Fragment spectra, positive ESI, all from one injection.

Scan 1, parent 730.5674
- "97.1012","27"
- "99.0801","22"
- "101.0961","104" "C6H13O+"
- "115.0753","42" "C6H11O2+"
- "115.1117","631" "C7H15O+"
- "117.0910","350" "C6H13O2+"
- "159.1378","22"
- "173.1536","999" "C10H21O2+"
- "175.1328","74" "C9H19O3+"
- "231.1955","112" "C13H27O3+"
- "233.1743","34"
- "447.3469","38"
- "730.5652","31" "C37H80NO12+ precursor"
Likely formula C37H76O12 ([M+NH4]+, ion C37H80NO12+). Likely class: Organooxygen compounds. Confidence 0.91. It comes off at 11.1 min.
Possible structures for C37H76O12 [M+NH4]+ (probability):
- 0.38 CCCCOCC(C)OCC(C)OCC(C)OCC(C)OCC(C)OCC(C)OCC(C)OCC(C)OCC(C)OCC(C)OCC(C)O
- 0.13 CCCCOC(C)COC(C)COC(C)COC(C)COC(C)COC(C)COC(C)COC(C)COC(C)COC(C)COC(C)CO
- 0.03 CCCCOCCCOCCCOCCCOCCCOCCCOCCCOCCCOCCCOCCCOCCCOCCCO
- 0.46 none of these

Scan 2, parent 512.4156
- "81.0701","30"
- "85.1013","39"
- "87.0442","32"
- "89.0598","999" "C4H9O2+"
- "93.0699","34"
- "95.0856","40"
- "103.0390","28"
- "107.0702","27"
- "107.0854","27"
- "109.1012","28"
- "117.0910","25"
- "121.1011","20"
- "133.0859","769" "C6H13O3+"
- "177.1122","230" "C8H17O4+"
- "221.1385","40"
- "239.1486","41" "C10H23O6+"
- "283.1753","38"
- "327.2014","478" "C14H31O8+"
Likely formula C26H54O8 ([M+NH4]+, ion C26H58NO8+). Likely class: Organooxygen compounds. Confidence 0.94. It comes off at 10.8 min.
Possible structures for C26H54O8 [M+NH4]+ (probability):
- 0.30 Dodecylheptaglycol, CCCCCCCCCCCCOCCOCCOCCOCCOCCOCCOCCO
- 0.05 CCCCCCCCCCC(C)OCCOCCOCCOCCOCCOCCOCCO (in silico)
- 0.65 none of these

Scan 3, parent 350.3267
- "85.1012","567" "C6H13+"
- "87.0441","120" "C4H7O2+"
- "89.0597","699"
- "99.1168","52" "C7H15+"
- "107.0702","52" "C4H11O3+"
- "113.1325","37"
- "127.1479","23"
- "133.0858","225"
- "151.0965","999" "C6H15O4+"
- "333.3003","274" "C19H41O4+"
Likely formula C19H40O4 ([M+NH4]+, ion C19H44NO4+). Likely class: Organooxygen compounds. Confidence 0.94. It comes off at 10.9 min.
Possible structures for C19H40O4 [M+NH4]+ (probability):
- 0.46 2-[2-(2-tridecoxyethoxy)ethoxy]ethanol, CCCCCCCCCCCCCOCCOCCOCCO
- 0.05 2-[2-[2-(11-methyldodecoxy)ethoxy]ethoxy]ethanol, CC(C)CCCCCCCCCCOCCOCCOCCO
- 0.03 CCCCCCCCCCCCOCCCOCCOCCO (in silico)
- 0.46 none of these

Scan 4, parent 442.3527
- "81.0701","238" "C6H9+"
- "90.0550","463" "C3H8NO2+"
- "93.0699","245" "C7H9+"
- "95.0855","314" "C7H11+"
- "105.0698","169" "C8H9+"
- "107.0854","267" "C8H11+"
- "108.0810","163" "C7H10N+"
- "109.1013","241" "C8H13+"
- "117.0546","652" "C5H9O3+"
- "121.1011","176"
- "123.0805","337" "C8H11O+"
- "135.0803","197" "C9H11O+"
- "147.1169","155" "C11H15+"
- "152.1070","748" "C9H14NO+"
- "170.1175","686" "C9H16NO2+"
- "188.1280","480" "C9H18NO3+"
- "424.3417","999" "C25H46NO4+"
- "442.3530","630" "C25H48NO5+ precursor"
Ion formula C25H48NO5+; adduct and structure open. Confidence 0.93. It comes off at 11.0 min.

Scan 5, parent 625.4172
- "86.0965","999" "C5H12N+"
- "98.0964","121" "C6H12N+"
- "143.1179","195" "C7H15N2O+"
- "154.1590","189" "C10H20N+"
- "211.1804","928" "C12H23N2O+"
- "239.1753","290" "C13H23N2O2+"
- "246.1698","118" "C12H24NO4+"
- "303.1915","125" "C14H27N2O5+"
- "314.2324","107" "C17H32NO4+"
- "342.2273","184" "C18H32NO5+"
- "371.2540","117" "C19H35N2O5+"
- "399.2486","114" "C20H35N2O6+"
- "427.3163","170" "C23H43N2O5+"
- "455.3111","155" "C24H43N2O6+"
- "484.3378","682" "C25H46N3O6+"
- "512.3327","292" "C26H46N3O7+"
- "552.4004","155" "C30H54N3O6+"
- "597.4221","272" "C31H57N4O7+"
Likely formula C32H56N4O8 ([M+H]+, ion C32H57N4O8+). Likely class: Peptidomimetics. Confidence 1.00. It comes off at 10.8 min.

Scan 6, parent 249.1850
- "81.0701","172" "C6H9+"
- "93.0699","230" "C7H9+"
- "95.0855","172" "C7H11+"
- "105.0699","217" "C8H9+"
- "107.0856","195" "C8H11+"
- "109.1012","100" "C8H13+"
- "119.0855","264" "C9H11+"
- "121.1013","180"
- "133.1012","236" "C10H13+"
- "135.1167","103" "C10H15+"
- "147.0805","158" "C10H11O+"
- "147.1169","186" "C11H15+"
- "161.0961","220" "C11H13O+"
- "189.1637","377" "C14H21+"
- "193.1222","97" "C12H17O2+"
- "213.1637","130" "C16H21+"
- "231.1743","219" "C16H23O+"
- "249.1849","999" "C16H25O2+ precursor"
Ion formula C16H25O2+; adduct and structure open. Confidence 1.00. It comes off at 10.7 min.

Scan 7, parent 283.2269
- "81.0700","690" "C6H9+"
- "93.0699","645" "C7H9+"
- "95.0856","627" "C7H11+"
- "107.0856","596" "C8H11+"
- "109.1012","586" "C8H13+"
- "121.1012","999"
- "123.1168","412" "C9H15+"
- "125.0962","378" "C8H13O+"
- "133.1012","271" "C10H13+"
- "135.1167","654" "C10H15+"
- "139.1118","365" "C9H15O+"
- "145.1011","274" "C11H13+"
- "149.1324","310" "C11H17+"
- "161.0961","524"
- "205.1951","684" "C15H25+"
- "233.1899","316" "C16H25O+"
- "242.2482","270"
- "251.2007","416" "C16H27O2+"
Ion formula C17H31O3+; adduct and structure open. Confidence 0.99. It comes off at 10.8 min.

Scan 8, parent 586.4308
- "76.0395","588" "C2H6NO2+"
- "79.0544","52" "C6H7+"
- "81.0699","88" "C6H9+"
- "83.0857","131" "C6H11+"
- "93.0698","114" "C7H9+"
- "95.0853","79" "C7H11+"
- "97.0647","128" "C6H9O+"
- "107.0856","153" "C8H11+"
- "109.1012","76" "C8H13+"
- "111.0803","37"
- "119.0854","43" "C9H11+"
- "133.1010","48" "C10H13+"
- "135.1167","392" "C10H15+"
- "153.1273","647" "C10H17O+"
- "171.1378","125" "C10H19O2+"
- "228.1594","999" "C12H22NO3+"
- "246.1700","229" "C12H24NO4+"
- "586.4359","46" "C32H60NO8+ precursor"
Ion formula C32H60NO8+; adduct and structure open. Likely class: Carboxylic acids and derivatives. Confidence 0.94. It comes off at 11.4 min.

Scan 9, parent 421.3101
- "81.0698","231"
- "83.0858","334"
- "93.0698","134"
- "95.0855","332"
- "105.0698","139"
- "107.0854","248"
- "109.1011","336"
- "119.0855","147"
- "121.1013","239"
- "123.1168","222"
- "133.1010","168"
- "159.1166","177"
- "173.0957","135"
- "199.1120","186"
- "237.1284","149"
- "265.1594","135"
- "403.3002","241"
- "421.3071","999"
Unknown. It comes off at 11.4 min.

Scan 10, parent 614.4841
- "85.1013","251" "C6H13+"
- "87.0440","74" "C4H7O2+"
- "89.0597","862" "C4H9O2+"
- "97.1012","86" "C7H13+"
- "101.0961","138" "C6H13O+"
- "103.0390","54" "C4H7O3+"
- "115.0754","65" "C6H11O2+"
- "115.1117","536" "C7H15O+"
- "117.0910","443" "C6H13O2+"
- "133.0859","589" "C6H13O3+"
- "173.1536","999" "C10H21O2+"
- "175.1330","89" "C9H19O3+"
- "177.1122","198" "C8H17O4+"
- "231.1953","99" "C13H27O3+"
- "236.1490","56" "C10H22NO5+"
- "415.2550","67"
- "447.3454","56"
- "597.4566","97" "C31H65O10+"
Likely formula C31H64O10 ([M+NH4]+, ion C31H68NO10+). Likely class: Organooxygen compounds. Confidence 0.95. It comes off at 10.8 min.
Possible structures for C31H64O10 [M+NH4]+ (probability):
- 0.43 CCCCOCC(C)OCC(C)OCC(C)OCC(C)OCC(C)OCC(C)OCC(C)OCC(C)OCC(C)O
- 0.14 CCCCOC(C)COC(C)COC(C)COC(C)COC(C)COC(C)COC(C)COC(C)COC(C)CO
- 0.43 none of these

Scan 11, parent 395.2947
- "81.0700","247" "C6H9+"
- "83.0855","156" "C6H11+"
- "93.0700","134" "C7H9+"
- "95.0855","274" "C7H11+"
- "105.0699","125" "C8H9+"
- "107.0854","156" "C8H11+"
- "109.1011","215" "C8H13+"
- "119.0855","127" "C9H11+"
- "121.1012","153"
- "133.1013","139" "C10H13+"
- "145.1008","114" "C11H13+"
- "173.0959","123" "C12H13O+"
- "199.1118","278" "C14H15O+"
- "237.1278","146" "C17H17O+"
- "251.1434","133" "C18H19O+"
- "265.1585","177" "C19H21O+"
- "377.2837","642" "C27H37O+"
- "395.2925","999" "C27H39O2+ precursor"
Ion formula C27H39O2+; adduct and structure open. Likely class: Steroids and steroid derivatives. Confidence 1.00. It comes off at 11.2 min.
Possible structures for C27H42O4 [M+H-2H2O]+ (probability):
- 0.12 3beta,5alpha,9alpha-trihydroxycholesta-7,14-dien-6-one, CC(C)CCCC(C)C1CC=C2C3=CC(=O)C4(O)CC(O)CCC4(C)C3(O)CCC21C
- 0.05 CC(C)CCCC(C)C1CCC2(O)C3=CC(=O)C4(O)CC(O)CCC4(C)C3=CCC12C (in silico)
- 0.83 none of these

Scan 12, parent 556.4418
- "81.0701","39"
- "85.1013","100" "C6H13+"
- "89.0598","370" "C4H9O2+"
- "97.1012","60" "C7H13+"
- "101.0960","98" "C6H13O+"
- "103.0391","48" "C4H7O3+"
- "107.0855","35"
- "115.0753","38"
- "115.1117","602" "C7H15O+"
- "117.0910","440" "C6H13O2+"
- "133.0858","285" "C6H13O3+"
- "159.1378","36"
- "173.1535","999" "C10H21O2+"
- "175.1331","78" "C9H19O3+"
- "177.1120","82" "C8H17O4+"
- "231.1954","106" "C13H27O3+"
- "371.2281","45" "C16H35O9+"
- "539.4158","61" "C28H59O9+"
Likely formula C28H58O9 ([M+NH4]+, ion C28H62NO9+). Likely class: Organooxygen compounds. Confidence 1.00. It comes off at 10.6 min.

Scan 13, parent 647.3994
- "81.0700","22" "C6H9+"
- "95.0490","20" "C6H7O+"
- "95.0855","28" "C7H11+"
- "105.0699","24" "C8H9+"
- "107.0853","22" "C8H11+"
- "109.1010","20" "C8H13+"
- "121.1011","21"
- "147.1169","21" "C11H15+"
- "149.0961","20" "C10H13O+"
- "184.0732","22" "C10H11NNaO+"
- "301.1437","47"
- "319.1541","37" "C18H23O5+"
- "334.1734","132" "C15H25N3NaO4+"
- "420.2472","82" "C20H35N3NaO5+"
- "447.2581","112" "C21H36N4NaO5+"
- "533.3314","52" "C26H46N4NaO6+"
- "561.3256","82" "C27H46N4NaO7+"
- "647.3987","999" "C32H56N4NaO8+ precursor"
Likely formula C32H56N4O8 ([M+Na]+, ion C32H56N4NaO8+). Likely class: Peptidomimetics. Another ion of the same compound would help confirm this. Confidence 0.93. It comes off at 10.8 min.

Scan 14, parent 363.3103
- "85.1012","167" "C6H13+"
- "89.0597","999"
- "97.1011","24"
- "99.1168","20"
- "107.0703","61" "C4H11O3+"
- "133.0858","371"
- "151.0964","60" "C6H15O4+"
- "177.1120","73"
- "195.1225","202" "C8H19O5+"
- "251.0470","41"
- "363.3106","71" "C20H43O5+ precursor"
Ion formula C20H43O5+; adduct and structure open. Likely class: Organooxygen compounds. Confidence 1.00. It comes off at 10.9 min.

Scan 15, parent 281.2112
- "81.0700","523" "C6H9+"
- "93.0699","497" "C7H9+"
- "95.0855","461" "C7H11+"
- "105.0699","408" "C8H9+"
- "107.0855","451" "C8H11+"
- "119.0855","500" "C9H11+"
- "121.1011","334"
- "133.1011","522" "C10H13+"
- "139.0753","263" "C8H11O2+"
- "147.0804","322" "C10H11O+"
- "147.1167","360" "C11H15+"
- "161.0961","390"
- "189.1637","680" "C14H21+"
- "207.1743","341" "C14H23O+"
- "221.1900","347" "C15H25O+"
- "231.1744","383" "C16H23O+"
- "249.1848","999" "C16H25O2+"
- "281.2128","490" "C17H29O3+ precursor"
Ion formula C17H29O3+; adduct and structure open. Confidence 1.00. It comes off at 10.7 min.

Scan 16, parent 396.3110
- "117.0546","999" "C5H9O3+"
- "121.0648","29"
- "133.0647","77" "C9H9O+"
- "151.0754","142" "C9H11O2+"
- "207.1380","85" "C13H19O2+"
- "211.0965","52" "C11H15O4+"
- "267.1591","434" "C15H23O4+"
- "323.2217","129" "C19H31O4+"
Ion formula C23H42NO4+; adduct and structure open. Likely class: Benzene and substituted derivatives. Confidence 0.98. It comes off at 11.3 min.

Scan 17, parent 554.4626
- "83.0856","44" "C6H11+"
- "85.1012","176" "C6H13+"
- "87.0441","40" "C4H7O2+"
- "89.0597","999"
- "97.1012","67" "C7H13+"
- "99.1166","23" "C7H15+"
- "107.0703","23" "C4H11O3+"
- "111.1167","36" "C8H15+"
- "117.0909","57" "C6H13O2+"
- "133.0858","579"
- "177.1120","195"
- "221.1382","36"
- "239.1490","25" "C10H23O6+"
- "283.1755","27" "C12H27O7+"
- "299.2941","57"
- "327.2012","111" "C14H31O8+"
- "343.3201","35"
- "537.4362","135" "C29H61O8+"
Level 3: related to the [M+NH4]+ ion of Polidocanol, CCCCCCCCCCCCOCCOCCOCCOCCOCCOCCOCCOCCOCCO, with -CH2O2 (-46.0055 Da). Likely C29H60O8, observed as [M+NH4]+. The link is tentative. It comes off at 11.6 min.

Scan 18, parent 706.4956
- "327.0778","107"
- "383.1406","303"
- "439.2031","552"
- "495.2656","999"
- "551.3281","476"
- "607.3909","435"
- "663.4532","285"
Unassigned. It comes off at 11.2 min.

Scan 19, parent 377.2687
- "81.0701","209" "C6H9+"
- "83.0856","151" "C6H11+"
- "93.0698","174" "C7H9+"
- "95.0856","204" "C7H11+"
- "97.0648","158" "C6H9O+"
- "107.0854","178" "C8H11+"
- "109.1008","148" "C8H13+"
- "135.1167","571" "C10H15+"
- "153.1274","371" "C10H17O+"
- "163.1115","156" "C11H15O+"
- "165.1274","118" "C11H17O+"
- "191.1065","752" "C12H15O2+"
- "203.1434","188" "C14H19O+"
- "231.1589","605" "C12H23O4+"
- "261.1854","125" "C17H25O2+"
- "317.2479","145" "C21H33O2+"
- "345.2421","999" "C22H33O3+"
- "377.2687","205" "C23H37O4+ precursor"
Ion formula C23H37O4+; adduct and structure open. Confidence 0.99. It comes off at 11.3 min.

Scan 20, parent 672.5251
- "97.1011","33"
- "99.0804","22"
- "101.0961","103" "C6H13O+"
- "114.0550","40"
- "115.0753","38"
- "115.1117","666" "C7H15O+"
- "117.0910","368" "C6H13O2+"
- "159.1376","25"
- "173.1535","999" "C10H21O2+"
- "175.1329","70" "C9H19O3+"
- "231.1954","108" "C13H27O3+"
- "233.1746","36"
- "447.3461","30"
- "672.5280","26" "C34H74NO11+ precursor"
Likely formula C34H70O11 ([M+NH4]+, ion C34H74NO11+). Likely class: Organooxygen compounds. Confidence 0.95. It comes off at 10.9 min.
Possible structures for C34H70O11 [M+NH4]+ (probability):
- 0.15 CCCCOC(C)COC(C)COC(C)COC(C)COC(C)COC(C)COC(C)COC(C)COC(C)COC(C)CO
- 0.12 CCCCOCC(C)OCC(C)OCC(C)OCC(C)OCC(C)OCC(C)OCC(C)OCC(C)OCC(C)OCC(C)O (in silico)
- 0.73 none of these

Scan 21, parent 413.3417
- "81.0700","157" "C6H9+"
- "83.0856","113" "C6H11+"
- "93.0697","48" "C7H9+"
- "95.0855","103" "C7H11+"
- "107.0852","66" "C8H11+"
- "109.1012","63" "C8H13+"
- "119.0855","42" "C9H11+"
- "121.1012","53"
- "123.1167","48" "C9H15+"
- "133.1013","40" "C10H13+"
- "135.1166","65" "C10H15+"
- "145.1010","73" "C11H13+"
- "147.1166","85" "C11H15+"
- "173.0962","62" "C12H13O+"
- "247.2417","48" "C18H31+"
- "303.2676","84" "C21H35O+"
- "381.3140","68" "C27H41O+"
- "413.3417","999" "C28H45O2+ precursor"
Ion formula C28H45O2+; adduct and structure open. Confidence 1.00. It comes off at 11.6 min.
Possible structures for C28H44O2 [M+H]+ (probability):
- 0.08 1alpha-hydroxyvitamin D2, C=C1C(=CC=C2CCCC3(C)C2CCC3C(C)C=CC(C)C(C)C)CC(O)CC1O
- 0.04 campest-4-en-3,6-dione, CC(C)C(C)CCC(C)C1CCC2C3CC(=O)C4=CC(=O)CCC4(C)C3CCC12C
- 0.88 none of these

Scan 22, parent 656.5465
- "81.0701","159" "C6H9+"
- "84.0445","877" "C4H6NO+"
- "95.0856","180" "C7H11+"
- "98.0600","138" "C5H8NO+"
- "109.1012","139" "C8H13+"
- "114.0550","223" "C5H8NO2+"
- "116.0706","999" "C5H10NO2+"
- "130.0863","95" "C6H12NO2+"
- "146.0812","125" "C6H12NO3+"
- "234.2221","152" "C16H28N+"
- "235.2052","102" "C16H27O+"
- "294.2430","206" "C18H32NO2+"
- "308.2581","162" "C19H34NO2+"
- "312.2540","237" "C18H34NO3+"
- "326.2691","194" "C19H36NO3+"
- "606.5077","123" "C37H68NO5+"
- "638.5357","239" "C38H72NO6+"
- "656.5496","90" "C38H74NO7+ precursor"
Likely formula C38H73NO7 ([M+H]+, ion C38H74NO7+). Confidence 0.81. It comes off at 11.6 min.

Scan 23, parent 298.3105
- "75.0187","16"
- "87.0440","102"
- "228.2321","120" "C14H30NO+"
- "298.3106","999" "C19H40NO+ precursor"
Likely formula C19H39NO ([M+H]+, ion C19H40NO+). Confidence 0.90. It comes off at 11.4 min.

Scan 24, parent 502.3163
- "81.0701","237" "C6H9+"
- "85.0649","120" "C5H9O+"
- "91.0542","135" "C7H7+"
- "93.0699","134" "C7H9+"
- "95.0855","221" "C7H11+"
- "105.0698","167" "C8H9+"
- "107.0855","255" "C8H11+"
- "109.1012","204" "C8H13+"
- "111.0804","147" "C7H11O+"
- "119.0855","184" "C9H11+"
- "121.1011","149"
- "133.1011","999" "C10H13+"
- "145.1010","138" "C11H13+"
- "147.1166","118" "C11H15+"
- "149.0962","342" "C10H13O+"
- "153.0912","118" "C9H13O2+"
- "171.1016","136" "C9H15O3+"
- "313.2743","248" "C19H37O3+"
Ion formula C29H44NO6+; adduct and structure open. Confidence 0.97. It comes off at 10.9 min.

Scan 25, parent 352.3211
- "81.0700","563" "C6H9+"
- "83.0856","241" "C6H11+"
- "93.0699","118" "C7H9+"
- "95.0855","680" "C7H11+"
- "97.1011","163" "C7H13+"
- "107.0855","103" "C8H11+"
- "109.1012","382" "C8H13+"
- "121.1011","141"
- "123.1168","183" "C9H15+"
- "135.1168","129" "C10H15+"
- "137.1323","80" "C10H17+"
- "142.1590","251"
- "149.1322","77" "C11H17+"
- "173.1325","65" "C13H17+"
- "307.3003","98" "C21H39O+"
- "317.2841","164" "C22H37O+"
- "335.2944","999" "C22H39O2+"
- "352.3215","233" "C22H42NO2+ precursor"
Ion formula C22H42NO2+; adduct and structure open. Confidence 1.00. It comes off at 11.0 min.

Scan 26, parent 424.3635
- "81.0701","85" "C6H9+"
- "85.1013","367" "C6H13+"
- "86.0602","88"
- "87.0442","235" "C4H7O2+"
- "89.0597","430"
- "95.0855","122" "C7H11+"
- "97.1012","118" "C7H13+"
- "103.0754","999" "C5H11O2+"
- "107.0852","82" "C8H11+"
- "109.1012","119" "C8H13+"
- "111.1168","90" "C8H15+"
- "121.0859","185"
- "121.1010","83"
- "123.1162","75" "C9H15+"
- "147.1017","97" "C7H15O3+"
- "257.2479","84"
- "301.2746","115"
- "360.3102","202" "C20H42NO4+"
Ion formula C22H50NO6+; adduct and structure open. Likely class: Organooxygen compounds. Confidence 1.00. It comes off at 11.3 min.

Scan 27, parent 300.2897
- "81.0701","150" "C6H9+"
- "83.0857","86" "C6H11+"
- "85.1012","145" "C6H13+"
- "89.0598","202"
- "95.0857","248" "C7H11+"
- "97.1010","69" "C7H13+"
- "103.0390","81"
- "109.1012","138" "C8H13+"
- "111.1168","42" "C8H15+"
- "123.1168","95" "C9H15+"
- "133.0858","136"
- "137.1327","36" "C10H17+"
- "177.1123","41"
- "282.2792","251" "C18H36NO+"
- "283.1761","126"
- "283.2321","49"
- "283.2629","856" "C18H35O2+"
- "300.2902","999" "C18H38NO2+ precursor"
Ion formula C18H38NO2+; adduct and structure open. Likely class: Organonitrogen compounds. Possibly formed in the source. Confidence 1.00. It comes off at 11.0 min.

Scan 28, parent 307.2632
- "81.0701","214" "C6H9+"
- "83.0856","140" "C6H11+"
- "93.0699","163" "C7H9+"
- "95.0855","406" "C7H11+"
- "99.0805","76" "C6H11O+"
- "107.0855","186" "C8H11+"
- "109.1012","191" "C8H13+"
- "113.0961","124" "C7H13O+"
- "119.0855","74" "C9H11+"
- "121.1012","159"
- "123.1167","149" "C9H15+"
- "127.1117","129" "C8H15O+"
- "133.1011","170" "C10H13+"
- "135.1168","77" "C10H15+"
- "149.0232","87"
- "149.1325","330" "C11H17+"
- "289.2521","175" "C20H33O+"
- "307.2629","999" "C20H35O2+ precursor"
Likely formula C20H34O2 ([M+H]+, ion C20H35O2+). Confidence 0.84. It comes off at 10.9 min.

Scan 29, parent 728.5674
- "81.0700","174" "C6H9+"
- "83.0856","112" "C6H11+"
- "93.0699","86" "C7H9+"
- "95.0855","183" "C7H11+"
- "109.1012","999" "C8H13+"
- "119.0855","172" "C9H11+"
- "121.1012","122"
- "135.1164","81" "C10H15+"
- "137.0961","130" "C9H13O+"
- "155.1068","83" "C9H15O2+"
- "173.1174","203" "C9H17O3+"
- "383.2411","94"
- "397.2584","762" "C22H37O6+"
- "475.3787","143"
- "493.3886","885" "C30H53O5+"
- "507.4042","450" "C31H55O5+"
- "647.4865","184" "C39H67O7+"
- "679.5134","88" "C40H71O8+"
Likely formula C41H74O9 ([M+NH4]+, ion C41H78NO9+). Confidence 0.94. It comes off at 11.4 min.

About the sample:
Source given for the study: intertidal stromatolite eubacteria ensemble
Acquired on: Q Exactive
Preparation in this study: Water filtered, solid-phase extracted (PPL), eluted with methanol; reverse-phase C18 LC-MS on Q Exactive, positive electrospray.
Run details: material: pool water (dissolved organic matter); method: C18 reverse phase, positive ESI, Q Exactive; site: S2; setting: stromatolite barrage pool
Title: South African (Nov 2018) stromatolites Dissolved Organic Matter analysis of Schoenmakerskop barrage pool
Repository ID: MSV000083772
